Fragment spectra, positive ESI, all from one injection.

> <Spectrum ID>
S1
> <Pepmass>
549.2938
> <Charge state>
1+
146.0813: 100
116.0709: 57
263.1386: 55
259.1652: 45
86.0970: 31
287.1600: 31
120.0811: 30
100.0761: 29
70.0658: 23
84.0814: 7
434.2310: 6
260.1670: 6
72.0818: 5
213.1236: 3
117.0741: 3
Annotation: Likely formula C27H40N4O8 ([M+H]+, ion C27H41N4O8+). Class: Carboxylic acids and derivatives. Retention 191 s.
Peaks: 287.1600 = C13H23N2O5+ | 263.1386 = C14H19N2O3+ | 259.1652 = C12H23N2O4+ | 146.0813 = C6H12NO3+ | 120.0811 = C8H10N+ | 116.0709 = C5H10NO2+ | 100.0761 = C5H10NO+ | 86.0970 = C5H12N+ | 84.0814 = C5H10N+ | 72.0818 = C4H10N+ | 70.0658 = C4H8N+

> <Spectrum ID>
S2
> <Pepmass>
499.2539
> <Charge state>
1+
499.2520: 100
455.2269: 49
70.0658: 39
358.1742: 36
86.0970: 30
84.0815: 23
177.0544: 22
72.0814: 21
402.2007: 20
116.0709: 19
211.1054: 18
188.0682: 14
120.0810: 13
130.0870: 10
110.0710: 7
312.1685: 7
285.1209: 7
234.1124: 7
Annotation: Likely formula C24H36N4O6 ([M+Na]+, ion C24H36N4NaO6+). Retention 186 s.
Chance of each structure for C24H36N4O6 [M+Na]+: CCC(C)C(N)C(=O)NC(C(=O)NC(Cc1ccccc1)C(=O)N1CCCC1C(=O)O)C(C)O (in silico), p=10% | CCC(C)C(NC(=O)C(N)C(C)O)C(=O)NC(Cc1ccccc1)C(=O)N1CCCC1C(=O)O (in silico), p=4% | other, p=86%
Peaks: 499.2520 = C24H36N4NaO6+ precursor | 455.2269 = C22H32N4NaO5+ (C2H4O lost) | 402.2007 = C19H29N3NaO5+ (C5H7NO lost) | 358.1742 = C17H25N3NaO4+ | 312.1685 = C16H23N3NaO2+ | 234.1124 = C13H16NO3+ | 211.1054 = C8H16N2NaO3+ | 188.0682 = C9H11NNaO2+ | 177.0544 = C10H9O3+ | 130.0870 = C6H12NO2+ | 120.0810 = C8H10N+ | 116.0709 = C5H10NO2+ | 110.0710 = C5H8N3+ | 86.0970 = C5H12N+ | 84.0815 = C5H10N+ | 72.0814 = C4H10N+ | 70.0658 = C4H8N+

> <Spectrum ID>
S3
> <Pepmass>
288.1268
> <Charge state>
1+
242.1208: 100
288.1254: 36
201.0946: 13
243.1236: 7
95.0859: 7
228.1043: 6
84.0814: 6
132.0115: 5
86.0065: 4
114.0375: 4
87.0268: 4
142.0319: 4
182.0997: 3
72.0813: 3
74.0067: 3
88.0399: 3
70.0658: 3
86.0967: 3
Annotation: Composition C13H22NO4S+; not identified further. Class: Carboxylic acids and derivatives. Retention 186 s.
Peaks: 288.1254 = C13H22NO4S+ precursor | 242.1208 = C12H20NO2S+ (CH2O2 lost) | 201.0946 = C10H17O2S+ (C3H5NO2 lost) | 132.0115 = C4H6NO2S+ | 114.0375 = C5H8NS+ | 95.0859 = C7H11+ | 86.0065 = C3H4NS+ | 84.0814 = C5H10N+

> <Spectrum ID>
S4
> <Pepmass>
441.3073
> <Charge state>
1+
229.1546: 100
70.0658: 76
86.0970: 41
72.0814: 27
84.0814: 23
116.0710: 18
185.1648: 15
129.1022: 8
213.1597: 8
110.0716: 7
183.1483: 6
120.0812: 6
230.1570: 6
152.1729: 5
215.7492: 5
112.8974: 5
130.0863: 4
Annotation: Likely formula C22H40N4O5 ([M+H]+, ion C22H41N4O5+). Class: Polypeptides. Retention 189 s.
Peaks: 229.1546 = C11H21N2O3+ | 213.1597 = C11H21N2O2+ | 185.1648 = C10H21N2O+ | 130.0863 = C6H12NO2+ | 129.1022 = C6H13N2O+ | 120.0812 = C8H10N+ | 116.0710 = C5H10NO2+ | 110.0716 = C5H8N3+ | 86.0970 = C5H12N+ | 84.0814 = C5H10N+ | 72.0814 = C4H10N+ | 70.0658 = C4H8N+

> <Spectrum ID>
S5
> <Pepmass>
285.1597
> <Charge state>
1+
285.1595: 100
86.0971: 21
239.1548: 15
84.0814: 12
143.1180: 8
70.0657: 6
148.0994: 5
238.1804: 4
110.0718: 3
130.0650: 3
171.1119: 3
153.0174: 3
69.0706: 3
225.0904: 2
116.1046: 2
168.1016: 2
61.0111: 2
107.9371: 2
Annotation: Composition C17H21N2O2+; not identified further. Retention 182 s.
Chance of each structure for C17H20N2O2 [M+H]+: 3-phenyl-2-(3-pyridin-3-ylpropylamino)propanoic acid, O=C(O)C(Cc1ccccc1)NCCCc1cccnc1, p=24% | other, p=76%
Peaks: 285.1595 = C17H21N2O2+ precursor | 239.1548 = C16H19N2+ (CH2O2 lost) | 225.0904 = C15H13O2+ (C2H8N2 lost) | 168.1016 = C9H14NO2+ | 148.0994 = C9H12N2+• | 143.1180 = C7H15N2O+ | 130.0650 = C9H8N+ | 86.0971 = C5H12N+ | 84.0814 = C5H10N+ | 70.0657 = C4H8N+ | 69.0706 = C5H9+

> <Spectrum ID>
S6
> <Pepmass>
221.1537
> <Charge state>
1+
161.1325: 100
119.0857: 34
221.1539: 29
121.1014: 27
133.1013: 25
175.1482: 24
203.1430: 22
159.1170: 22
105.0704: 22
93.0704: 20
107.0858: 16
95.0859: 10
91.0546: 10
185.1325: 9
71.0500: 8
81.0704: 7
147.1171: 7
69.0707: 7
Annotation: Likely formula C14H20O2 ([M+H]+, ion C14H21O2+). Retention 177 s.
Peaks: 221.1539 = C14H21O2+ precursor | 203.1430 = C14H19O+ (H2O lost) | 185.1325 = C14H17+ (2 H2O lost) | 175.1482 = C13H19+ (CH2O2 lost) | 161.1325 = C12H17+ (C2H4O2 lost) | 159.1170 = C12H15+ (C2H6O2 lost) | 147.1171 = C11H15+ (C3H6O2 lost) | 133.1013 = C10H13+ (C4H8O2 lost) | 121.1014 = C9H13+ | 119.0857 = C9H11+ | 107.0858 = C8H11+ | 105.0704 = C8H9+ | 95.0859 = C7H11+ | 93.0704 = C7H9+ | 91.0546 = C7H7+ | 81.0704 = C6H9+ | 71.0500 = C4H7O+ | 69.0707 = C5H9+

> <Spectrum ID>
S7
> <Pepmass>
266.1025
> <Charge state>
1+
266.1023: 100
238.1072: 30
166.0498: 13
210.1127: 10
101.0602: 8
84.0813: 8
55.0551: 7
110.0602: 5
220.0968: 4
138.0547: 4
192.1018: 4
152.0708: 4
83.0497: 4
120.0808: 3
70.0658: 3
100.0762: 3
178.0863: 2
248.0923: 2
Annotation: Composition C13H16NO5+; not identified further. Retention 173 s.
Peaks: 266.1023 = C13H16NO5+ precursor | 248.0923 = C13H14NO4+ (H2O lost) | 238.1072 = C12H16NO4+ (CO lost) | 220.0968 = C12H14NO3+ (CH2O2 lost) | 210.1127 = C11H16NO3+ (C2O2 lost) | 192.1018 = C11H14NO2+ (C2H2O3 lost) | 178.0863 = C10H12NO2+ (C3H4O3 lost) | 166.0498 = C8H8NO3+ | 152.0708 = C8H10NO2+ | 138.0547 = C7H8NO2+ | 120.0808 = C8H10N+ | 110.0602 = C6H8NO+ | 101.0602 = C5H9O2+ | 100.0762 = C5H10NO+ | 84.0813 = C5H10N+ | 83.0497 = C5H7O+ | 70.0658 = C4H8N+ | 55.0551 = C4H7+

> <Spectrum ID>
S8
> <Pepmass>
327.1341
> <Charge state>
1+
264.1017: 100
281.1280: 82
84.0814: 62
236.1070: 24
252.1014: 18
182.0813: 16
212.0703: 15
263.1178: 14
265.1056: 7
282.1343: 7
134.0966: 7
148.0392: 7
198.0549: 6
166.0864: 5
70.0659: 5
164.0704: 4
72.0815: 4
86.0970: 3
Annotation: Likely formula C18H18N2O4 ([M+H]+, ion C18H19N2O4+). Retention 189 s.
Chance of each structure for C18H18N2O4 [M+H]+: NC(CCCCN1C(=O)c2cccc3cccc(c23)C1=O)C(=O)O (in silico), p=18% | other, p=82%
Peaks: 281.1280 = C17H17N2O2+ (CH2O2 lost) | 264.1017 = C17H14NO2+ (CH5NO2 lost) | 263.1178 = C17H15N2O+ (CH2O2 + H2O lost) | 252.1014 = C16H14NO2+ (C2H5NO2 lost) | 236.1070 = C16H14NO+ (C2H5NO3 lost) | 212.0703 = C13H10NO2+ | 198.0549 = C12H8NO2+ | 182.0813 = C9H12NO3+ | 166.0864 = C9H12NO2+ | 148.0392 = C8H6NO2+ | 134.0966 = C9H12N+ | 84.0814 = C5H10N+ | 70.0659 = C4H8N+

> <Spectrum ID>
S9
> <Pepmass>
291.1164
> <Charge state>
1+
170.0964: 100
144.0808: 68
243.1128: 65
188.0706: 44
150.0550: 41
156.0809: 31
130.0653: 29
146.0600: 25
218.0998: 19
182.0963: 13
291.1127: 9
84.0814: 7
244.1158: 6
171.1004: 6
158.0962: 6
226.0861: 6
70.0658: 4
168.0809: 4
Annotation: Likely formula C15H18N2O2S ([M+H]+, ion C15H19N2O2S+). Retention 176 s.
Chance of each structure for C15H18N2O2S [M+H]+: CSCCC1NC(C(=O)O)Cc2c1[nH]c1ccccc21 (in silico), p=19% | other, p=81%
Peaks: 243.1128 = C14H15N2O2+ (CH4S lost) | 226.0861 = C14H12NO2+ (CH7NS lost) | 218.0998 = C13H16NS+ (C2H3NO2 lost) | 188.0706 = C11H10NO2+ | 182.0963 = C13H12N+ | 170.0964 = C12H12N+ | 158.0962 = C11H12N+ | 156.0809 = C11H10N+ | 150.0550 = C8H8NO2+ | 146.0600 = C9H8NO+ | 144.0808 = C10H10N+ | 130.0653 = C9H8N+ | 84.0814 = C5H10N+ | 70.0658 = C4H8N+

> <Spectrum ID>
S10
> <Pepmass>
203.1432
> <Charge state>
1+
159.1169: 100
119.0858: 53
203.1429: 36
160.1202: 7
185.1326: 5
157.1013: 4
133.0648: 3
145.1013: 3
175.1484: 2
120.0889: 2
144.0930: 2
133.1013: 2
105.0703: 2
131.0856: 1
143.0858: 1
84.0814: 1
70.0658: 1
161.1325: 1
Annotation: Composition C14H19O+; not identified further. Retention 178 s.
Peaks: 203.1429 = C14H19O+ precursor | 185.1326 = C14H17+ (H2O lost) | 159.1169 = C12H15+ (C2H4O lost) | 119.0858 = C9H11+ (C5H8O lost)

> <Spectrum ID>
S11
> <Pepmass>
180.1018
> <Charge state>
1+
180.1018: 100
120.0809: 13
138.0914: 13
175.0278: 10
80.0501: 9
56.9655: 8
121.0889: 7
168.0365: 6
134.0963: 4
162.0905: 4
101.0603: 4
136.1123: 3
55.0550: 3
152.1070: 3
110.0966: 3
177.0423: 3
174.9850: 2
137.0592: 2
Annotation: Composition C10H14NO2+; not identified further. Retention 193 s.
Peaks: 180.1018 = C10H14NO2+ precursor | 152.1070 = C9H14NO+ (CO lost) | 138.0914 = C8H12NO+ (C2H2O lost) | 137.0592 = C8H9O2+ (C2H5N lost) | 136.1123 = C9H14N+ (CO2 lost) | 134.0963 = C9H12N+ (CH2O2 lost) | 121.0889 = C8H11N+• | 120.0809 = C8H10N+ (C2H4O2 lost) | 110.0966 = C7H12N+ (C3H2O2 lost) | 101.0603 = C5H9O2+ (C5H5N lost) | 80.0501 = C5H6N+ | 55.0550 = C4H7+

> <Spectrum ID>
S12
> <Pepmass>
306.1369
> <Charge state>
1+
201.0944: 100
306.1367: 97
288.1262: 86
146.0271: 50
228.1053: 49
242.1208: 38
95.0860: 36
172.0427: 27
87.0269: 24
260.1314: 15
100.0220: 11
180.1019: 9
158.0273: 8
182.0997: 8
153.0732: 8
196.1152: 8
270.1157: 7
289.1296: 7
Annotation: Likely formula C13H23NO5S ([M+H]+, ion C13H24NO5S+). Class: Carboxylic acids and derivatives. Retention 187 s.
Peaks: 306.1367 = C13H24NO5S+ precursor | 288.1262 = C13H22NO4S+ (H2O lost) | 270.1157 = C13H20NO3S+ (2 H2O lost) | 260.1314 = C12H22NO3S+ (CH2O2 lost) | 242.1208 = C12H20NO2S+ (CH2O2 + H2O lost) | 228.1053 = C11H18NO2S+ (C2H6O3 lost) | 201.0944 = C10H17O2S+ | 196.1152 = C11H18NS+ | 182.0997 = C10H16NS+ | 180.1019 = C10H14NO2+ | 172.0427 = C7H10NO2S+ | 158.0273 = C6H8NO2S+ | 153.0732 = C9H13S+ | 146.0271 = C5H8NO2S+ | 100.0220 = C4H6NS+ | 95.0860 = C7H11+ | 87.0269 = C4H7S+

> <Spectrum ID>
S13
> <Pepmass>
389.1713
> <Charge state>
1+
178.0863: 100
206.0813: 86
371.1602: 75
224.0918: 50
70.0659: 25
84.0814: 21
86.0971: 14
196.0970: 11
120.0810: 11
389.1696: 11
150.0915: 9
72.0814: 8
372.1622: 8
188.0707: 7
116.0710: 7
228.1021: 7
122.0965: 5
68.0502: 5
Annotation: Composition C20H25N2O6+; not identified further. Class: Carboxylic acids and derivatives. Retention 188 s.
Peaks: 389.1696 = C20H25N2O6+ precursor | 371.1602 = C20H23N2O5+ (H2O lost) | 228.1021 = C14H14NO2+ | 224.0918 = C11H14NO4+ | 206.0813 = C11H12NO3+ | 196.0970 = C10H14NO3+ | 188.0707 = C11H10NO2+ | 178.0863 = C10H12NO2+ | 150.0915 = C9H12NO+ | 122.0965 = C8H12N+ | 120.0810 = C8H10N+ | 116.0710 = C5H10NO2+ | 86.0971 = C5H12N+ | 84.0814 = C5H10N+ | 72.0814 = C4H10N+ | 70.0659 = C4H8N+ | 68.0502 = C4H6N+

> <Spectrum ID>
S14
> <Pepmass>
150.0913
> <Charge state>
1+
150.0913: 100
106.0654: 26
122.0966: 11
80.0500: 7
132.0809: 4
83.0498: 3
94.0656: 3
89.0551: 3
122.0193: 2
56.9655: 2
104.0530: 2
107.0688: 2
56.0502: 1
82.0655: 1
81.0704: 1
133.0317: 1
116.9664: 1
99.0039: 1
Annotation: Composition C9H12NO+; not identified further. Retention 193 s.
Peaks: 150.0913 = C9H12NO+ precursor | 132.0809 = C9H10N+ (H2O lost) | 122.0966 = C8H12N+ (CO lost) | 106.0654 = C7H8N+ (C2H4O lost) | 94.0656 = C6H8N+ (C3H4O lost) | 83.0498 = C5H7O+ (C4H5N lost) | 82.0655 = C5H8N+ (C4H4O lost) | 81.0704 = C6H9+ (C3H3NO lost) | 80.0500 = C5H6N+ (C4H6O lost) | 56.0502 = C3H6N+ (C6H6O lost)

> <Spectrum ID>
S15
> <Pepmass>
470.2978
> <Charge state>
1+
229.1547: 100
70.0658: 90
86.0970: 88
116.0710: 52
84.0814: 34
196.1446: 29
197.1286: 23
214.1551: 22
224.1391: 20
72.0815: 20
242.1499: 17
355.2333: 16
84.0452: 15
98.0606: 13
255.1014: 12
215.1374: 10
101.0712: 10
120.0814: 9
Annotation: Likely formula C22H39N5O6 ([M+H]+, ion C22H40N5O6+). Retention 179 s.
Chance of each structure for C22H39N5O6 [M+H]+: Gln-Leu-Leu-Pro, CC(C)CC(NC(=O)C(N)CCC(N)=O)C(=O)NC(CC(C)C)C(=O)N1CCCC1C(=O)O, p=8% | CCC(C)C(NC(=O)C(N)CCC(N)=O)C(=O)NC(CC(C)C)C(=O)N1CCCC1C(=O)O (in silico), p=5% | other, p=87%
Peaks: 355.2333 = C17H31N4O4+ | 255.1014 = C16H15O3+ | 242.1499 = C11H20N3O3+ | 229.1547 = C11H21N2O3+ | 224.1391 = C11H18N3O2+ | 214.1551 = C10H20N3O2+ | 197.1286 = C10H17N2O2+ | 196.1446 = C10H18N3O+ | 120.0814 = C8H10N+ | 116.0710 = C5H10NO2+ | 101.0712 = C4H9N2O+ | 98.0606 = C5H8NO+ | 86.0970 = C5H12N+ | 84.0814 = C5H10N+ | 84.0452 = C4H6NO+ | 72.0815 = C4H10N+ | 70.0658 = C4H8N+

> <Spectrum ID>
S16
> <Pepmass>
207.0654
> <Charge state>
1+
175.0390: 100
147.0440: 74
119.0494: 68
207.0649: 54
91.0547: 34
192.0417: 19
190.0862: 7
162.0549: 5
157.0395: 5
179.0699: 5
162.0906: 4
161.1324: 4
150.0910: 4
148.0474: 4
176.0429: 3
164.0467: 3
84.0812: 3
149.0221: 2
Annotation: Neutral formula C11H12O5 ([M+H-H2O]+); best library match Sinapic acid, SMILES COc1cc(C=CC(=O)O)cc(OC)c1O. (Phenylpropanoids and polyketides > Cinnamic acids and derivatives). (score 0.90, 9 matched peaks). Retention 175 s.
Peaks: 207.0649 = C11H11O4+ precursor | 192.0417 = C10H8O4+• | 179.0699 = C10H11O3+ (CO lost) | 175.0390 = C10H7O3+ (CH4O lost) | 147.0440 = C9H7O2+ coumaroyl acylium | 119.0494 = C8H7O+ (C3H4O3 lost) | 91.0547 = C7H7+ benzyl/tropylium

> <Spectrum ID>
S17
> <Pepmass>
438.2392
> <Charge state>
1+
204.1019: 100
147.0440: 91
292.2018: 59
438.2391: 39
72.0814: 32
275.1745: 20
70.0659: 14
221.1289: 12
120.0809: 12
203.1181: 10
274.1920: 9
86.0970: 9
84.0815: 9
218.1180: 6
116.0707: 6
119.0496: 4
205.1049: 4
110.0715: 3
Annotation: C25H31N3O4, [M+H]+: Dicoumaroyl Spermidine or an isomer (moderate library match). O=C(C=Cc1ccc(O)cc1)NCCCCNCCCNC(=O)C=Cc1ccc(O)cc1. Belongs to Benzene and substituted derivatives. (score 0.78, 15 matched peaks). Retention 181 s.
Peaks: 438.2391 = C25H32N3O4+ precursor | 292.2018 = C16H26N3O2+ | 274.1920 = C16H24N3O+ | 221.1289 = C12H17N2O2+ | 204.1019 = C12H14NO2+ | 203.1181 = C12H15N2O+ | 147.0440 = C9H7O2+ | 119.0496 = C8H7O+ | 72.0814 = C4H10N+

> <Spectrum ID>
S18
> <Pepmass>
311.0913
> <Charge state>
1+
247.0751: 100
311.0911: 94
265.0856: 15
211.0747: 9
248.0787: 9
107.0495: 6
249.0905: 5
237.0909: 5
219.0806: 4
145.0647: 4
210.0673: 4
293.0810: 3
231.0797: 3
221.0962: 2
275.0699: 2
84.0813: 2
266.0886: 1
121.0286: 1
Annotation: Likely formula C18H14O5 ([M+H]+, ion C18H15O5+). Retention 192 s.
Peaks: 311.0911 = C18H15O5+ precursor | 265.0856 = C17H13O3+ (CH2O2 lost) | 249.0905 = C17H13O2+ (CH2O3 lost) | 247.0751 = C17H11O2+ (CH2O2 + H2O lost) | 237.0909 = C16H13O2+ (C2H2O3 lost) | 219.0806 = C16H11O+ (C2H4O4 lost) | 211.0747 = C14H11O2+ | 107.0495 = C7H7O+

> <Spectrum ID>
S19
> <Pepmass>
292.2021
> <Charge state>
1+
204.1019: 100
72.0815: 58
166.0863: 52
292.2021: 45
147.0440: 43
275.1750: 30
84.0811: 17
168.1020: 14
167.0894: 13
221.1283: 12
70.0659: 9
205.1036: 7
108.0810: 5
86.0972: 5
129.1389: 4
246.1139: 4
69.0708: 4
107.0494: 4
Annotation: Composition C16H26N3O2+; not identified further. Co-elutes with S17, which gives this ion as a fragment: possibly formed in the source. Retention 180 s.
Peaks: 292.2021 = C16H26N3O2+ precursor | 275.1750 = C16H23N2O2+ (NH3 lost) | 221.1283 = C12H17N2O2+ (C4H9N lost) | 204.1019 = C12H14NO2+ (C4H12N2 lost) | 168.1020 = C9H14NO2+ | 166.0863 = C9H12NO2+ | 147.0440 = C9H7O2+ | 129.1389 = C7H17N2+ | 108.0810 = C7H10N+ | 107.0494 = C7H7O+ | 86.0972 = C5H12N+ | 84.0811 = C5H10N+ | 72.0815 = C4H10N+ | 70.0659 = C4H8N+ | 69.0708 = C5H9+

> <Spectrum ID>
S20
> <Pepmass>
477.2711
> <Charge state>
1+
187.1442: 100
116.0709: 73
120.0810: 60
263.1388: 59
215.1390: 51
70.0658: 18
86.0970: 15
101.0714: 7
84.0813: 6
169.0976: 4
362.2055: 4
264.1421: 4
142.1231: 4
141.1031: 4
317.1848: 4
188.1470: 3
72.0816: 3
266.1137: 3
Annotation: Likely formula C24H36N4O6 ([M+H]+, ion C24H37N4O6+). Class: Polypeptides. Retention 187 s.
Chance of each structure for C24H36N4O6 [M+H]+: CCC(C)C(NC(=O)C(N)C(C)O)C(=O)NC(Cc1ccccc1)C(=O)N1CCCC1C(=O)O (in silico), p=19% | CC(C)CC(NC(=O)C(N)C(C)O)C(=O)NC(Cc1ccccc1)C(=O)N1CCCC1C(=O)O (in silico), p=3% | other, p=78%
Peaks: 263.1388 = C14H19N2O3+ | 215.1390 = C10H19N2O3+ | 187.1442 = C9H19N2O2+ | 169.0976 = C8H13N2O2+ | 120.0810 = C8H10N+ | 116.0709 = C5H10NO2+ | 101.0714 = C4H9N2O+ | 86.0970 = C5H12N+ | 84.0813 = C5H10N+ | 70.0658 = C4H8N+

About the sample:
Source: Rattus norvegicus
Instrument: Q Exactive
Treatment: control diet
Material: feces
Time: time point 1
Strain: Sprague Dawley
Extract: methanol-water methanol-water (1:1)
Latitude and longitude as deposited: 42.06 N, 87.67 W
Method: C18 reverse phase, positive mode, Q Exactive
Dataset: ONR Primary - Stool and Plasma
